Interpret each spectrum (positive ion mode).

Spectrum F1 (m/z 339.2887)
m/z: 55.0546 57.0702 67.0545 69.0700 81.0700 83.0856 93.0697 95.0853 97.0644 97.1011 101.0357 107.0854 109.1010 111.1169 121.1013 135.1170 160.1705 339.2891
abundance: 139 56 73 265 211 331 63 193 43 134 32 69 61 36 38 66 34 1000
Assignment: Composition C21H39O3+; not identified further. Class: Glycerolipids. Estimated probability 1.00. tR 6.6 min.
Peak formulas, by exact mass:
- 55.0546 C4H7+
- 57.0702 C4H9+
- 67.0545 C5H7+
- 69.0700 C5H9+
- 81.0700 C6H9+
- 83.0856 C6H11+
- 93.0697 C7H9+
- 95.0853 C7H11+
- 97.0644 C6H9O+
- 97.1011 C7H13+
- 107.0854 C8H11+
- 109.1010 C8H13+
- 111.1169 C8H15+
- 121.1013 C9H13+
- 135.1170 C10H15+
- 339.2891 C21H39O3+ (precursor)

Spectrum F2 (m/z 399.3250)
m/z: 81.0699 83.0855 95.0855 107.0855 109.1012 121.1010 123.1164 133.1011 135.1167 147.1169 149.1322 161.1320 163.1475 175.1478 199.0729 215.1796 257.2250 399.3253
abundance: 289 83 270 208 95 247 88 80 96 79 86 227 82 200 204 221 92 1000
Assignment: Composition C27H43O2+; not identified further. Class: Steroids and steroid derivatives. Estimated probability 1.00. tR 6.7 min.
Structure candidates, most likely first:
- 3-hydroxy-5-cholestenoic acid, CC(CCCC(C)C1CCC2C3CC=C4CC(O)CCC4(C)C3CCC12C)C(=O)O as [M+H-H2O]+ (7%)
- 3beta,7beta-Dihydroxy-5beta-cholestan-26-oic acid, CC(CCCC(C)C1CCC2C3C(O)CC4CC(O)CCC4(C)C3CCC12C)C(=O)O as [M+H-2H2O]+ (6%)
- none of these (87%)
Peak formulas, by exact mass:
- 81.0699 C6H9+
- 83.0855 C6H11+
- 95.0855 C7H11+
- 107.0855 C8H11+
- 109.1012 C8H13+
- 121.1010 C9H13+
- 123.1164 C9H15+
- 133.1011 C10H13+
- 135.1167 C10H15+
- 147.1169 C11H15+
- 149.1322 C11H17+
- 161.1320 C12H17+
- 163.1475 C12H19+
- 175.1478 C13H19+
- 215.1796 C16H23+
- 257.2250 C19H29+
- 399.3253 C27H43O2+ (precursor)

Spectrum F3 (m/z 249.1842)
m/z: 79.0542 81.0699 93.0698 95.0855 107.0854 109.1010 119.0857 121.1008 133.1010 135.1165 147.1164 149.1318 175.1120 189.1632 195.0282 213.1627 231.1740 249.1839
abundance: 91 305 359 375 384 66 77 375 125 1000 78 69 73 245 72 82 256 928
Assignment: Composition C16H25O2+; not identified further. Estimated probability 1.00. tR 6.7 min.
Peak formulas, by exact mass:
- 79.0542 C6H7+
- 81.0699 C6H9+
- 93.0698 C7H9+
- 95.0855 C7H11+
- 107.0854 C8H11+
- 109.1010 C8H13+
- 119.0857 C9H11+
- 121.1008 C9H13+
- 133.1010 C10H13+
- 135.1165 C10H15+
- 147.1164 C11H15+
- 149.1318 C11H17+
- 175.1120 C12H15O+ (C4H10O lost)
- 189.1632 C14H21+ (C2H4O2 lost)
- 213.1627 C16H21+ (2 H2O lost)
- 231.1740 C16H23O+ (H2O lost)
- 249.1839 C16H25O2+ (precursor)

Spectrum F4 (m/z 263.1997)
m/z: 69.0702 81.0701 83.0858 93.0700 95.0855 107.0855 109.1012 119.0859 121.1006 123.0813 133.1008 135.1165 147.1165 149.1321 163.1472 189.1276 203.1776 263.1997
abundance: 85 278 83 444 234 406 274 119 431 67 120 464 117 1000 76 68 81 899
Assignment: Composition C17H27O2+; not identified further. Estimated probability 1.00. tR 6.7 min.
Peak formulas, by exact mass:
- 69.0702 C5H9+
- 81.0701 C6H9+
- 83.0858 C6H11+
- 93.0700 C7H9+
- 95.0855 C7H11+
- 107.0855 C8H11+
- 109.1012 C8H13+
- 119.0859 C9H11+
- 121.1006 C9H13+
- 133.1008 C10H13+
- 135.1165 C10H15+
- 147.1165 C11H15+
- 149.1321 C11H17+
- 163.1472 C12H19+
- 189.1276 C13H17O+ (C4H10O lost)
- 263.1997 C17H27O2+ (precursor)

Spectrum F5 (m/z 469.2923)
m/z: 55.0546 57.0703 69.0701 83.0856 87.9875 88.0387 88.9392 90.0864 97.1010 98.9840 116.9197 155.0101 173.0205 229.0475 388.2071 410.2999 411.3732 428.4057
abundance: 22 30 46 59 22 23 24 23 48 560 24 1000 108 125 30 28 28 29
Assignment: [M+H]+ of LPG O-16:1, C22H45O8P. Estimated probability 0.91. tR 6.7 min.
Peak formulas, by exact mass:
- 69.0701 C5H9+
- 83.0856 C6H11+
- 97.1010 C7H13+
- 98.9840 H4O4P+
- 155.0101 C3H8O5P+
- 173.0205 C3H10O6P+
- 229.0475 C6H14O7P+

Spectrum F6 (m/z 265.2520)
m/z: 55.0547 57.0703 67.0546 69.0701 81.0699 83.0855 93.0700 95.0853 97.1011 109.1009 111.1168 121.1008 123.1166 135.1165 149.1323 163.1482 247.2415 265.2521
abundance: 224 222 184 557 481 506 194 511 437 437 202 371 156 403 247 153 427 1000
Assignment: Lipid FA 18:1 (C18H34O2, [M+H-H2O]+), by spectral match. The chain is known only by its carbons and double bonds. tR 6.8 min.
Peak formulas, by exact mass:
- 55.0547 C4H7+
- 57.0703 C4H9+
- 67.0546 C5H7+
- 69.0701 C5H9+
- 81.0699 C6H9+
- 83.0855 C6H11+
- 93.0700 C7H9+
- 95.0853 C7H11+
- 97.1011 C7H13+
- 109.1009 C8H13+
- 111.1168 C8H15+
- 121.1008 C9H13+
- 123.1166 C9H15+
- 135.1165 C10H15+
- 149.1323 C11H17+
- 163.1482 C12H19+
- 247.2415 C18H31+ (H2O lost)
- 265.2521 C18H33O+ (precursor)

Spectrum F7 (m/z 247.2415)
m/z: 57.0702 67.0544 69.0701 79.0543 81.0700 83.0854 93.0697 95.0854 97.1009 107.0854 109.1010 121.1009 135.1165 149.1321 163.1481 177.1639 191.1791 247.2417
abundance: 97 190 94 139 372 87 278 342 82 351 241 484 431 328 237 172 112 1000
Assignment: Composition C18H31+; not identified further. Estimated probability 1.00. tR 6.9 min.
Peak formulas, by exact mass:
- 57.0702 C4H9+
- 67.0544 C5H7+
- 69.0701 C5H9+
- 79.0543 C6H7+
- 81.0700 C6H9+
- 83.0854 C6H11+
- 93.0697 C7H9+
- 95.0854 C7H11+
- 97.1009 C7H13+
- 107.0854 C8H11+
- 109.1010 C8H13+
- 121.1009 C9H13+
- 135.1165 C10H15+
- 149.1321 C11H17+ (C7H14 lost)
- 163.1481 C12H19+ (C6H12 lost)
- 177.1639 C13H21+ (C5H10 lost)
- 191.1791 C14H23+ (C4H8 lost)
- 247.2417 C18H31+ (precursor)

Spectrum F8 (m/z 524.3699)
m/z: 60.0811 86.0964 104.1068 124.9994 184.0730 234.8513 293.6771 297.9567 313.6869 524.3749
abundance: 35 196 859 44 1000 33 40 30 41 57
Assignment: Level 3: LPC 18:0 | C26H54NO7P | [M+H]+. tR 6.9 min.
Peak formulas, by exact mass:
- 86.0964 C5H12N+
- 104.1068 C5H14NO+
- 124.9994 C2H6O4P+
- 184.0730 C5H15NO4P+
- 524.3749 C26H55NO7P+ (precursor)

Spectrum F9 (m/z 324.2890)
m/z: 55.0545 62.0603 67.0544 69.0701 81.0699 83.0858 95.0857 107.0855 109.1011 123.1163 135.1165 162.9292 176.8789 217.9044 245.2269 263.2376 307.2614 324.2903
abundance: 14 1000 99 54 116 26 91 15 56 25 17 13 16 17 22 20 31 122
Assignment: [M+H]+ of NAE 18:2, C20H37NO2. Estimated probability 0.98. tR 6.9 min.
Peak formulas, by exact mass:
- 62.0603 C2H8NO+
- 67.0544 C5H7+
- 69.0701 C5H9+
- 81.0699 C6H9+
- 95.0857 C7H11+
- 109.1011 C8H13+
- 324.2903 C20H38NO2+ (precursor)

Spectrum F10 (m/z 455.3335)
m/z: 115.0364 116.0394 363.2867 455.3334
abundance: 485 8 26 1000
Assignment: Ion C24H48NaO6+, likely [M+Na]+ of C24H48O6; structure open. Class: Fatty Acyls. Estimated probability 1.00. tR 7.0 min.
Peak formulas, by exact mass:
- 115.0364 C3H8NaO3+
- 363.2867 C21H40NaO3+ (C3H8O3 lost)
- 455.3334 C24H48NaO6+ (precursor)

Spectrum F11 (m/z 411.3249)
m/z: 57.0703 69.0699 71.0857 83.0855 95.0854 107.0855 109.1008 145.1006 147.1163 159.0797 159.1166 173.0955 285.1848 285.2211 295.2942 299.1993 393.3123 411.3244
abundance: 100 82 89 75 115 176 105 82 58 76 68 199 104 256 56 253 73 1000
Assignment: Composition C28H43O2+; not identified further. Estimated probability 0.95. tR 7.0 min.
Peak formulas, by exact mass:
- 57.0703 C4H9+
- 69.0699 C5H9+
- 71.0857 C5H11+
- 83.0855 C6H11+
- 95.0854 C7H11+
- 107.0855 C8H11+
- 109.1008 C8H13+
- 145.1006 C11H13+
- 147.1163 C11H15+
- 159.0797 C11H11O+
- 159.1166 C12H15+
- 173.0955 C12H13O+
- 285.1848 C19H25O2+
- 285.2211 C20H29O+
- 299.1993 C20H27O2+
- 411.3244 C28H43O2+ (precursor)

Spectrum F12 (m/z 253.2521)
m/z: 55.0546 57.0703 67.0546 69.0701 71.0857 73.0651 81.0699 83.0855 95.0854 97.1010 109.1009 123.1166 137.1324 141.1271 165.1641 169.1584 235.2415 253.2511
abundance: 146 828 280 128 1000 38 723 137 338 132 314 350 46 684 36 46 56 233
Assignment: Composition C17H33O+; not identified further. Class: Fatty Acyls. Estimated probability 1.00. tR 7.2 min.
Peak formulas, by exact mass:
- 55.0546 C4H7+
- 57.0703 C4H9+
- 67.0546 C5H7+
- 69.0701 C5H9+
- 71.0857 C5H11+
- 81.0699 C6H9+
- 83.0855 C6H11+
- 95.0854 C7H11+
- 97.1010 C7H13+
- 109.1009 C8H13+
- 123.1166 C9H15+
- 137.1324 C10H17+
- 141.1271 C9H17O+
- 169.1584 C11H21O+ (C6H12 lost)
- 235.2415 C17H31+ (H2O lost)
- 253.2511 C17H33O+ (precursor)

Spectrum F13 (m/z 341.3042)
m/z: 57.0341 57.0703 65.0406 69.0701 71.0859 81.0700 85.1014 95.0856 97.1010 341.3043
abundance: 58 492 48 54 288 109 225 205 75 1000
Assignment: Composition C21H41O3+; not identified further. Estimated probability 1.00. tR 7.2 min.
Peak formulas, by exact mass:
- 57.0341 C3H5O+
- 57.0703 C4H9+
- 69.0701 C5H9+
- 71.0859 C5H11+
- 81.0700 C6H9+
- 85.1014 C6H13+
- 95.0856 C7H11+
- 97.1010 C7H13+
- 341.3043 C21H41O3+ (precursor)

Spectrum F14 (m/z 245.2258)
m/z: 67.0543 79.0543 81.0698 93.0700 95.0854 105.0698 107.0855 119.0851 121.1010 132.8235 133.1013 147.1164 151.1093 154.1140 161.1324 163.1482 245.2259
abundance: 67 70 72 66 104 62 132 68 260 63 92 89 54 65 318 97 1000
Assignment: Composition C18H29+; not identified further. Estimated probability 1.00. tR 7.3 min.
Peak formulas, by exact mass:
- 67.0543 C5H7+
- 79.0543 C6H7+
- 81.0698 C6H9+
- 93.0700 C7H9+
- 95.0854 C7H11+
- 105.0698 C8H9+
- 107.0855 C8H11+
- 119.0851 C9H11+
- 121.1010 C9H13+
- 133.1013 C10H13+
- 147.1164 C11H15+ (C7H14 lost)
- 161.1324 C12H17+ (C6H12 lost)
- 163.1482 C12H19+ (C6H10 lost)
- 245.2259 C18H29+ (precursor)

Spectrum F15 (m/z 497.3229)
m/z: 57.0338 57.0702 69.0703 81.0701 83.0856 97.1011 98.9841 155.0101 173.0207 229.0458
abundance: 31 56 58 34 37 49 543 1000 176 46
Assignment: [M+H]+ of LPG O-18:1, C24H49O8P. Estimated probability 0.95. tR 7.5 min.
Peak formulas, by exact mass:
- 57.0702 C4H9+
- 69.0703 C5H9+
- 97.1011 C7H13+
- 98.9841 H4O4P+
- 155.0101 C3H8O5P+
- 173.0207 C3H10O6P+

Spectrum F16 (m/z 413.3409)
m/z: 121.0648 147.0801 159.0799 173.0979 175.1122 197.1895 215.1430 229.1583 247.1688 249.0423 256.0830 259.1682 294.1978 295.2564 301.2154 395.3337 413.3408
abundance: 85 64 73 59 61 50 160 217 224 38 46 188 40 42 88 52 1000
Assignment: Composition C28H45O2+; not identified further. Estimated probability 0.97. tR 7.8 min.
Peak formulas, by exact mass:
- 121.0648 C8H9O+
- 147.0801 C10H11O+
- 159.0799 C11H11O+
- 175.1122 C12H15O+
- 197.1895 C13H25O+
- 215.1430 C15H19O+
- 229.1583 C16H21O+
- 247.1688 C16H23O2+
- 259.1682 C17H23O2+
- 301.2154 C20H29O2+
- 413.3408 C28H45O2+ (precursor)

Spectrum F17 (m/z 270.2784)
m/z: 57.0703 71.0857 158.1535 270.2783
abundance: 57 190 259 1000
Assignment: Ion C17H36NO+, likely [M+H]+ of C17H35NO; structure open. Estimated probability 0.97. tR 7.8 min.
Structure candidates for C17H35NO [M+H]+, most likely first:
- N,N-bis(2-ethylhexyl)formamide, CCCCC(CC)CN(C=O)CC(CC)CCCC (28%)
- N,N-dioctylformamide, CCCCCCCCN(C=O)CCCCCCCC (6%)
- N-octylnonanamide, CCCCCCCCNC(=O)CCCCCCCC (4%)
- none of these (62%)
Peak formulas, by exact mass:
- 57.0703 C4H9+
- 71.0857 C5H11+
- 158.1535 C9H20NO+
- 270.2783 C17H36NO+ (precursor)

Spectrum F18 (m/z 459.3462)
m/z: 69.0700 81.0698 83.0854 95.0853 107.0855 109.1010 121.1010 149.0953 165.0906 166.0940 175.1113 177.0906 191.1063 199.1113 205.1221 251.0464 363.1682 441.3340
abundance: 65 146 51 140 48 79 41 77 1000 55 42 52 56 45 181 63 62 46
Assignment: Composition C29H47O4+; not identified further. Class: Prenol lipids. Estimated probability 1.00. tR 7.9 min.
Peak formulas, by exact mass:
- 69.0700 C5H9+
- 81.0698 C6H9+
- 83.0854 C6H11+
- 95.0853 C7H11+
- 107.0855 C8H11+
- 109.1010 C8H13+
- 121.1010 C9H13+
- 149.0953 C10H13O+
- 165.0906 C10H13O2+
- 175.1113 C12H15O+
- 177.0906 C11H13O2+
- 191.1063 C12H15O2+
- 199.1113 C14H15O+
- 205.1221 C13H17O2+
- 441.3340 C29H45O3+ (H2O lost)

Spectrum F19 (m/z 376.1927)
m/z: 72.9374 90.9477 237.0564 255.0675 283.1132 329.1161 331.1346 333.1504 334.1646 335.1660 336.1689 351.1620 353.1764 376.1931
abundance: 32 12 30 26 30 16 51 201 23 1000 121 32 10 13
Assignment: No confident match or formula. tR 7.9 min.

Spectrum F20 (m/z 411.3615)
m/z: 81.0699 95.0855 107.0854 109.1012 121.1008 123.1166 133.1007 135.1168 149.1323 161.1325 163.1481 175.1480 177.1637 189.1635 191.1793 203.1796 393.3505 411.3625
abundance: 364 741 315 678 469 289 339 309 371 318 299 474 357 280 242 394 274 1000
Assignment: Composition C29H47O+; not identified further. Class: Prenol lipids. Estimated probability 1.00. tR 7.9 min.
Peak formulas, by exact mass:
- 81.0699 C6H9+
- 95.0855 C7H11+
- 107.0854 C8H11+
- 109.1012 C8H13+
- 121.1008 C9H13+
- 123.1166 C9H15+
- 133.1007 C10H13+
- 135.1168 C10H15+
- 149.1323 C11H17+
- 161.1325 C12H17+
- 163.1481 C12H19+
- 175.1480 C13H19+
- 177.1637 C13H21+
- 189.1635 C14H21+
- 191.1793 C14H23+
- 203.1796 C15H23+
- 393.3505 C29H45+ (H2O lost)
- 411.3625 C29H47O+ (precursor)

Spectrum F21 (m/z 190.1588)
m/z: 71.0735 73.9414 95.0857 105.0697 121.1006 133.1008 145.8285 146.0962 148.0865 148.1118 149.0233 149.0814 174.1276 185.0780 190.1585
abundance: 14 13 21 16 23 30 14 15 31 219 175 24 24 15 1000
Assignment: Composition C13H20N+; not identified further. Estimated probability 1.00. tR 7.9 min.
Structure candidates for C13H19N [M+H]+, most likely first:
- 3,3-dimethyl-6-propan-2-yl-1,2-dihydroindole, CC(C)c1ccc2c(c1)NCC2(C)C (4%)
- 2-methyl-8-propan-2-yl-1,2,3,4-tetrahydroquinoline, CC1CCc2cccc(C(C)C)c2N1 (4%)
- 3,3-dimethyl-7-propan-2-yl-1,2-dihydroindole, CC(C)c1cccc2c1NCC2(C)C (4%)
- none of these (88%)
Peak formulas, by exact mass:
- 95.0857 C7H11+ (C6H9N lost)
- 105.0697 C8H9+ (C5H11N lost)
- 121.1006 C9H13+ (C4H7N lost)
- 133.1008 C10H13+ (C3H7N lost)
- 146.0962 C10H12N+ (C3H8 lost)
- 148.1118 C10H14N+ (C3H6 lost)
- 174.1276 C12H16N+ (CH4 lost)
- 190.1585 C13H20N+ (precursor)

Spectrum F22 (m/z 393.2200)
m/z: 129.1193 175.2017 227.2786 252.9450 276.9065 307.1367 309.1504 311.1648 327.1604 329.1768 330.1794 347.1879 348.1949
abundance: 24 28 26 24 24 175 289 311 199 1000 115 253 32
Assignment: Unknown. tR 8.2 min.

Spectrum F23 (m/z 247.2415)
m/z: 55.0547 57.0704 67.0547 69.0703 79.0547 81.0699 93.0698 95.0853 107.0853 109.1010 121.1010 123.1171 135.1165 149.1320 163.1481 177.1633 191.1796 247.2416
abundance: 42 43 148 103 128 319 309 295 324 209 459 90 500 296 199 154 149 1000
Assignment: Composition C18H31+; not identified further. Estimated probability 1.00. tR 8.3 min.
Peak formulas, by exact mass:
- 55.0547 C4H7+
- 57.0704 C4H9+
- 67.0547 C5H7+
- 69.0703 C5H9+
- 79.0547 C6H7+
- 81.0699 C6H9+
- 93.0698 C7H9+
- 95.0853 C7H11+
- 107.0853 C8H11+
- 109.1010 C8H13+
- 121.1010 C9H13+
- 123.1171 C9H15+
- 135.1165 C10H15+
- 149.1320 C11H17+ (C7H14 lost)
- 163.1481 C12H19+ (C6H12 lost)
- 177.1633 C13H21+ (C5H10 lost)
- 191.1796 C14H23+ (C4H8 lost)
- 247.2416 C18H31+ (precursor)

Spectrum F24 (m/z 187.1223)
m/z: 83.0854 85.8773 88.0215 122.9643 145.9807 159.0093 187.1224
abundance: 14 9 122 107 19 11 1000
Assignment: Not annotated. tR 8.7 min.

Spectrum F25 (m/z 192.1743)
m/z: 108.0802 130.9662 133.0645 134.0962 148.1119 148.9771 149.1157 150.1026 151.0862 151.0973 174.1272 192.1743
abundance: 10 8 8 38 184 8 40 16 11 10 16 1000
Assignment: Composition C13H22N+; not identified further. Estimated probability 1.00. tR 8.8 min.
Peak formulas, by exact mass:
- 108.0802 C7H10N+ (C6H12 lost)
- 134.0962 C9H12N+ (C4H10 lost)
- 148.1119 C10H14N+ (C3H8 lost)
- 192.1743 C13H22N+ (precursor)

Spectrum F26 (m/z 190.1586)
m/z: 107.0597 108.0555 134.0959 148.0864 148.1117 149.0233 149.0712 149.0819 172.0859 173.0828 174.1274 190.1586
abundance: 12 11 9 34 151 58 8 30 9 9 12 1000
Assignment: Composition C13H20N+; not identified further. Estimated probability 1.00. tR 9.0 min.
Peak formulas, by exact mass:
- 134.0959 C9H12N+ (C4H8 lost)
- 148.1117 C10H14N+ (C3H6 lost)
- 174.1274 C12H16N+ (CH4 lost)
- 190.1586 C13H20N+ (precursor)

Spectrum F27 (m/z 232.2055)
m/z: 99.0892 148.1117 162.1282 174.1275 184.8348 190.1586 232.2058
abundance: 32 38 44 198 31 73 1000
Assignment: Composition C16H26N+; not identified further. Estimated probability 1.00. tR 9.0 min.
Peak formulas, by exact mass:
- 148.1117 C10H14N+ (C6H12 lost)
- 162.1282 C11H16N+ (C5H10 lost)
- 174.1275 C12H16N+ (C4H10 lost)
- 190.1586 C13H20N+ (C3H6 lost)
- 232.2058 C16H26N+ (precursor)

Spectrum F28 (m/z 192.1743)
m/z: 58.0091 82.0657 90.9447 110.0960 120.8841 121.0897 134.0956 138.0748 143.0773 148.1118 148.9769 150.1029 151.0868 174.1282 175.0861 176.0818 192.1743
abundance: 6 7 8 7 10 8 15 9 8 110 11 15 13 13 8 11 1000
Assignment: Composition C13H22N+; not identified further. Estimated probability 0.99. tR 9.2 min.
Peak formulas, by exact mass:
- 82.0657 C5H8N+
- 110.0960 C7H12N+ (C6H10 lost)
- 134.0956 C9H12N+ (C4H10 lost)
- 148.1118 C10H14N+ (C3H8 lost)
- 192.1743 C13H22N+ (precursor)

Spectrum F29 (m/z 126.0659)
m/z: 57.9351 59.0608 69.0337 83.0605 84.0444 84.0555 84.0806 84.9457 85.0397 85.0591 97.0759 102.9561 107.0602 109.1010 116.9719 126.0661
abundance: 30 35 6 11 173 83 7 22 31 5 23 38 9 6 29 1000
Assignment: Ion C5H8N3O+, likely [M+H]+ of C5H7N3O; structure open. Estimated probability 0.99. tR 9.3 min.
Structure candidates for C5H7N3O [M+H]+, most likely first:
- 2-amino-4-hydroxy-6-methylpyrimidine, Cc1cc(O)nc(N)n1 (48%)
- none of these (52%)
Peak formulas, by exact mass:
- 59.0608 C2H7N2+ (C3HNO lost)
- 83.0605 C4H7N2+ (HNCO lost)
- 84.0444 C4H6NO+ (CH2N2 lost)
- 84.0555 C3H6N3+ (C2H2O lost)
- 85.0397 C3H5N2O+ (C2H3N lost)
- 126.0661 C5H8N3O+ (precursor)

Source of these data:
Organism or sample type: Rattus norvegicus
Mass spectrometer: Q Exactive
Method: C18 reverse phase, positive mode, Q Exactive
Setting: site NY
Material: cecum
Extract: 50% MeOH
Dataset: CMI - SEED - Cecum Metabolomics
